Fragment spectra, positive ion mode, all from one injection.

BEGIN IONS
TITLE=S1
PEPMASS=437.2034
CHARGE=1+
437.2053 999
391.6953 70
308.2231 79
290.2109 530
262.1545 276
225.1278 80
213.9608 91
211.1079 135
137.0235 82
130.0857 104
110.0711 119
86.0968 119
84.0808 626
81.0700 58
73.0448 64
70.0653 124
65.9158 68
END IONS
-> Likely formula C23H30N2O5 ([M+Na]+, ion C23H30N2NaO5+). Class: Phenols. Another ion of the same compound would help confirm this. Retention time: 3.3 min.
Fragment ions: 70.0653 C4H8N+; 81.0700 C6H9+; 84.0808 C5H10N+; 86.0968 C5H12N+; 130.0857 C6H12NO2+; 137.0235 C7H5O3+; 211.1079 C10H15N2O3+; 225.1278 C16H17O+; 290.2109 C18H28NO2+; 437.2053 precursor

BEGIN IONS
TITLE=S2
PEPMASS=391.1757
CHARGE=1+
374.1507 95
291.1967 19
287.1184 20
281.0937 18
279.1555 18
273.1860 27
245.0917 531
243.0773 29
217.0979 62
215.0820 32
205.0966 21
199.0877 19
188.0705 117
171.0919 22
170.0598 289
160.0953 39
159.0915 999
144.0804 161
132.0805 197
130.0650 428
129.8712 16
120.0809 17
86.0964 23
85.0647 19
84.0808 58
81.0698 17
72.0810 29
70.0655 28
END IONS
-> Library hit: H-trp-trp-oh; C22H22N4O3; [M+H]+; NC(Cc1c[nH]c2ccccc12)C(=O)NC(Cc1c[nH]c2ccccc12)C(=O)O. Regioisomers cannot be ruled out by MS2. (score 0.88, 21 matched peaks). Retention time: 3.3 min.
Fragment ions: 70.0655 C4H8N+; 72.0810 C4H10N+; 84.0808 C5H10N+; 86.0964 C5H12N+; 120.0809 C8H10N+; 130.0650 C9H8N+ indolylmethyl (quinolinium); 132.0805 C9H10N+; 144.0804 C10H10N+; 159.0915 C10H11N2+ tryptophan immonium; 170.0598 C11H8NO+; 171.0919 C11H11N2+; 188.0705 C11H10NO2+; 205.0966 C11H13N2O2+; 215.0820 C12H11N2O2+; 245.0917 C13H13N2O3+; 287.1184 C19H15N2O+; 374.1507 C22H20N3O3+ loss of NH3

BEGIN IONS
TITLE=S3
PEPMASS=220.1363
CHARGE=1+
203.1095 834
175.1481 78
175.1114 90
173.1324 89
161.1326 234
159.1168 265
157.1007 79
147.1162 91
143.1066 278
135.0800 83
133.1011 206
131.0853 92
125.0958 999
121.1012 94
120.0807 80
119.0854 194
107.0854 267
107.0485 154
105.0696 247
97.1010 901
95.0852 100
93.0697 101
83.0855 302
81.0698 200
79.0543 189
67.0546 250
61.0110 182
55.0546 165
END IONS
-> Tentative composition C10H22NO2S+. Retention time: 3.3 min.
Fragment ions: 55.0546 C4H7+; 61.0110 C2H5S+; 67.0546 C5H7+; 79.0543 C6H7+; 81.0698 C6H9+; 83.0855 C6H11+; 93.0697 C7H9+; 95.0852 C7H11+; 97.1010 C7H13+; 105.0696 C8H9+; 107.0485 C7H7O+; 107.0854 C8H11+; 119.0854 C9H11+; 120.0807 C8H10N+; 121.1012 C9H13+ loss of CH9NO2S; 125.0958 C8H13O+ loss of C2H9NOS; 133.1011 C10H13+ loss of H9NO2S; 143.1066 C8H15O2+ loss of C2H7NS; 203.1095 C10H19O2S+ loss of NH3

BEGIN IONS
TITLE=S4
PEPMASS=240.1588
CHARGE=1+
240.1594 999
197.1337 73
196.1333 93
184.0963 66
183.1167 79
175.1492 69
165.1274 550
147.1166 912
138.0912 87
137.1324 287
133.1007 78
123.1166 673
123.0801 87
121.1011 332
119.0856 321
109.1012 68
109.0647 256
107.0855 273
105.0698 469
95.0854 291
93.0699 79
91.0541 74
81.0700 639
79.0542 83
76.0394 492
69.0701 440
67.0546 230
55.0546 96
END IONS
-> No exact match. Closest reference: 3-hydroxynonanoyl glycine, CCCCCCC(O)CC(=O)NCC(=O)O ([M+H-H2O]+ 214.1438), shifted by +26.0157 (+C2H2). Ion formula C13H22NO3+. The formula is firmer than the structure. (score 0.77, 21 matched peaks). Retention time: 3.6 min.
Fragment ions: 55.0546 C4H7+; 67.0546 C5H7+; 69.0701 C5H9+; 76.0394 C2H6NO2+; 79.0542 C6H7+; 81.0700 C6H9+; 93.0699 C7H9+; 95.0854 C7H11+; 105.0698 C8H9+; 107.0855 C8H11+; 109.0647 C7H9O+; 109.1012 C8H13+; 119.0856 C9H11+; 121.1011 C9H13+; 123.0801 C8H11O+; 123.1166 C9H15+; 133.1007 C10H13+; 137.1324 C10H17+; 138.0912 C8H12NO+; 147.1166 C11H15+ loss of C2H7NO3; 165.1274 C11H17O+ loss of C2H5NO2; 196.1333 C11H18NO2+ loss of C2H4O; 240.1594 precursor

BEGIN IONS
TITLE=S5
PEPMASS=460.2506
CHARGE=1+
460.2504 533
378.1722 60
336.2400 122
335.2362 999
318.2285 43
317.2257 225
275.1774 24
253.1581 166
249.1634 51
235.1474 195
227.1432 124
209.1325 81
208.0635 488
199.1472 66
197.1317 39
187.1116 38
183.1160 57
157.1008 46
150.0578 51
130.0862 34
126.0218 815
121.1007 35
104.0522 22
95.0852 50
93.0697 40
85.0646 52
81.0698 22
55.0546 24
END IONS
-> Level 3: related to the [M+H-2H2O]+ ion of a known compound, CC(CCC(=O)NCCS(=O)(=O)O)C1CCC2C3C(O)CC4CC(=O)CCC4(C)C3CC(O)C12C, with -H2O (-18.0106 Da). Ion formula C26H38NO4S+. The link is tentative. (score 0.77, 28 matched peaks). Retention time: 3.5 min.
Fragment ions: 126.0218 C2H8NO3S+; 157.1008 C12H13+; 183.1160 C14H15+; 197.1317 C15H17+; 199.1472 C15H19+; 208.0635 C7H14NO4S+; 209.1325 C16H17+; 227.1432 C16H19O+; 235.1474 C18H19+; 249.1634 C19H21+; 253.1581 C18H21O+; 317.2257 C24H29+; 335.2362 C24H31O+; 460.2504 precursor

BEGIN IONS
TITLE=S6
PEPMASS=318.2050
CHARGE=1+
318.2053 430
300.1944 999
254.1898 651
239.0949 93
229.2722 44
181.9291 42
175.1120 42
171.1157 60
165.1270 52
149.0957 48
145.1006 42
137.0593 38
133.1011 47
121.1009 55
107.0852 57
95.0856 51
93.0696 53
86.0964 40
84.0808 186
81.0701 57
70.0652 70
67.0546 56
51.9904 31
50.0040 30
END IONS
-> The ion is C19H28NO3+. Retention time: 3.3 min.
Fragment ions: 67.0546 C5H7+; 70.0652 C4H8N+; 81.0701 C6H9+; 84.0808 C5H10N+; 86.0964 C5H12N+; 93.0696 C7H9+; 95.0856 C7H11+; 107.0852 C8H11+; 121.1009 C9H13+; 133.1011 C10H13+; 145.1006 C11H13+; 149.0957 C10H13O+; 165.1270 C11H17O+; 171.1157 C13H15+; 175.1120 C12H15O+; 254.1898 C18H24N+ loss of CH2O2 + H2O; 300.1944 C19H26NO2+ loss of H2O; 318.2053 precursor

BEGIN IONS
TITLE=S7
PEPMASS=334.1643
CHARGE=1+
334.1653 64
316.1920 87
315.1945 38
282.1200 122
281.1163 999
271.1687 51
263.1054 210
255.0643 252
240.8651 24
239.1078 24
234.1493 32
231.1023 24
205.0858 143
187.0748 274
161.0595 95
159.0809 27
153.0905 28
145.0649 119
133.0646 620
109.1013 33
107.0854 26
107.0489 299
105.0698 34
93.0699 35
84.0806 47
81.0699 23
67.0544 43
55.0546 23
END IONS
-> Likely formula C18H20O5 ([M+NH4]+, ion C18H24NO5+). Retention time: 3.3 min.
Fragment ions: 67.0544 C5H7+; 107.0489 C7H7O+; 133.0646 C9H9O+; 145.0649 C10H9O+; 161.0595 C10H9O2+; 187.0748 C12H11O2+; 205.0858 C12H13O3+; 263.1054 C18H15O2+ loss of H9NO3; 281.1163 C18H17O3+ loss of 2 H2O + NH3; 334.1653 precursor

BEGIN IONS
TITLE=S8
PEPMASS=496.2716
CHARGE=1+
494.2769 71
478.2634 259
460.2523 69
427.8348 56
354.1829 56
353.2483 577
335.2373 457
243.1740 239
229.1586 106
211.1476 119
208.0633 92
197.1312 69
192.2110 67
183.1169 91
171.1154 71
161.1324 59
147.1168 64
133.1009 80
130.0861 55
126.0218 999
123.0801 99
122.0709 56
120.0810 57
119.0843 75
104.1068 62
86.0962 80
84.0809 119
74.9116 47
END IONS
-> Likely formula C26H41NO6S ([M+H]+, ion C26H42NO6S+). Class: Steroids and steroid derivatives. Retention time: 3.4 min.
Structure candidates for C26H41NO6S [M+H]+, most likely first: 0.12 CC(CCC(=O)NCCS(=O)(=O)O)C1CCC2C3CCC4CC(=O)CCC4(C)C3=CC(O)C12C (in silico); 0.04 CC(CCC(=O)NCCS(=O)(=O)O)C1CCC2C3CC(O)C4=CC(=O)CCC4(C)C3CCC12C (in silico); 0.84 something else
Fragment ions: 84.0809 C5H10N+; 86.0962 C5H12N+; 104.1068 C5H14NO+; 120.0810 C8H10N+; 123.0801 C8H11O+; 126.0218 C2H8NO3S+; 130.0861 C6H12NO2+; 133.1009 C10H13+; 147.1168 C11H15+; 161.1324 C12H17+; 183.1169 C14H15+; 197.1312 C15H17+; 208.0633 C7H14NO4S+; 211.1476 C16H19+; 229.1586 C16H21O+; 243.1740 C17H23O+; 335.2373 C24H31O+; 353.2483 C24H33O2+; 460.2523 C26H38NO4S+ loss of 2 H2O; 478.2634 C26H40NO5S+ loss of H2O

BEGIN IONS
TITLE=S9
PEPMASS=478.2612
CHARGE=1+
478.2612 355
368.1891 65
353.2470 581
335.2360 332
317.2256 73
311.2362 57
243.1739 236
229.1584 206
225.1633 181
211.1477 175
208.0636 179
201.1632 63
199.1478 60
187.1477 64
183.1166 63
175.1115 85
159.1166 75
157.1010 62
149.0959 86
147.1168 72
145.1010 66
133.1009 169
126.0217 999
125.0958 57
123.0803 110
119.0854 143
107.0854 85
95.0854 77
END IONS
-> The ion is C26H40NO5S+. Retention time: 3.4 min.
Fragment ions: 95.0854 C7H11+; 107.0854 C8H11+; 119.0854 C9H11+; 123.0803 C8H11O+; 125.0958 C8H13O+; 126.0217 C2H8NO3S+; 133.1009 C10H13+; 145.1010 C11H13+; 147.1168 C11H15+; 149.0959 C10H13O+; 157.1010 C12H13+; 159.1166 C12H15+; 175.1115 C12H15O+; 183.1166 C14H15+; 187.1477 C14H19+; 199.1478 C15H19+; 201.1632 C15H21+; 208.0636 C7H14NO4S+; 211.1477 C16H19+; 225.1633 C17H21+; 229.1584 C16H21O+; 243.1739 C17H23O+; 311.2362 C22H31O+; 317.2256 C24H29+; 335.2360 C24H31O+; 353.2470 C24H33O2+; 368.1891 C19H30NO4S+; 478.2612 precursor

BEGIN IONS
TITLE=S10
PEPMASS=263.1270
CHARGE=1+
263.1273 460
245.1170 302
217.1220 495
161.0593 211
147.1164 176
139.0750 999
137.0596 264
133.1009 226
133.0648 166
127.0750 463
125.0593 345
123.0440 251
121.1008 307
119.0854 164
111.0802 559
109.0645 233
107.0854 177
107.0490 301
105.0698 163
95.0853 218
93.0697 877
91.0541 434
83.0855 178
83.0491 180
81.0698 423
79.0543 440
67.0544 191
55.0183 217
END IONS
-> Formula only (level 4): ion C15H19O4+; adduct uncertain. Retention time: 3.4 min.
Fragment ions: 55.0183 C3H3O+; 67.0544 C5H7+; 79.0543 C6H7+; 81.0698 C6H9+; 83.0491 C5H7O+; 83.0855 C6H11+; 91.0541 C7H7+; 93.0697 C7H9+; 95.0853 C7H11+; 105.0698 C8H9+; 107.0490 C7H7O+; 107.0854 C8H11+; 109.0645 C7H9O+; 111.0802 C7H11O+; 119.0854 C9H11+; 121.1008 C9H13+; 123.0440 C7H7O2+; 125.0593 C7H9O2+; 127.0750 C7H11O2+; 133.0648 C9H9O+; 133.1009 C10H13+; 137.0596 C8H9O2+; 139.0750 C8H11O2+; 147.1164 C11H15+; 161.0593 C10H9O2+; 217.1220 C14H17O2+ loss of CH2O2; 245.1170 C15H17O3+ loss of H2O; 263.1273 precursor

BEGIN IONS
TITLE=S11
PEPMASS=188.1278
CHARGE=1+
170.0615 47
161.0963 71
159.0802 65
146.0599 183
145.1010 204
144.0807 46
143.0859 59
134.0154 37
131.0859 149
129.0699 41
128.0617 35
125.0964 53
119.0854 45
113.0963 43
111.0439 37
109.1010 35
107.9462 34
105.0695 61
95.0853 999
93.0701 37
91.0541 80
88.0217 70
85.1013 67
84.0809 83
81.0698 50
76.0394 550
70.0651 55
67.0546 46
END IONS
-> Likely formula C9H17NO3 ([M+H]+, ion C9H18NO3+). Retention time: 3.2 min.
Fragment ions: 67.0546 C5H7+; 70.0651 C4H8N+; 76.0394 C2H6NO2+; 81.0698 C6H9+; 84.0809 C5H10N+; 85.1013 C6H13+; 91.0541 C7H7+ loss of C2H11NO3; 95.0853 C7H11+ loss of C2H7NO3; 105.0695 C8H9+ loss of CH9NO3; 113.0963 C7H13O+ loss of C2H5NO2; 125.0964 C8H13O+ loss of CH5NO2

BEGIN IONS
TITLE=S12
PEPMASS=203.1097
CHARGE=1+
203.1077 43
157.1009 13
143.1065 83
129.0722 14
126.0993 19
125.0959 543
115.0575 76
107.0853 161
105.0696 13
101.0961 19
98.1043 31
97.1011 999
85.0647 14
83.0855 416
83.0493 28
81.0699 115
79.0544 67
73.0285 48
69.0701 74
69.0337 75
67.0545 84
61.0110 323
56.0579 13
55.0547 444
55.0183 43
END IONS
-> The ion is C10H19O2S+. Retention time: 3.3 min.
Fragment ions: 55.0183 C3H3O+; 55.0547 C4H7+; 61.0110 C2H5S+; 67.0545 C5H7+; 69.0337 C4H5O+; 69.0701 C5H9+; 73.0285 C3H5O2+; 79.0544 C6H7+; 81.0699 C6H9+; 83.0855 C6H11+; 97.1011 C7H13+; 107.0853 C8H11+ loss of C2H8O2S; 115.0575 C6H11S+ loss of C4H8O2; 125.0959 C8H13O+ loss of C2H6OS; 143.1065 C8H15O2+ loss of C2H4S; 203.1077 precursor

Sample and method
Sample origin: Mus musculus
MS platform: Q Exactive
Extract: methanol-water (1:1)
Sleep: ad libitum
Latitude and longitude as deposited: 42.06 N, 87.67 W
Time: pre sleep deprivation
Material: stool
Treatment: MV
Strain: C57BL/6N
Method: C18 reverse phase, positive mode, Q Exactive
Study: ONR Primary - Stool
MassIVE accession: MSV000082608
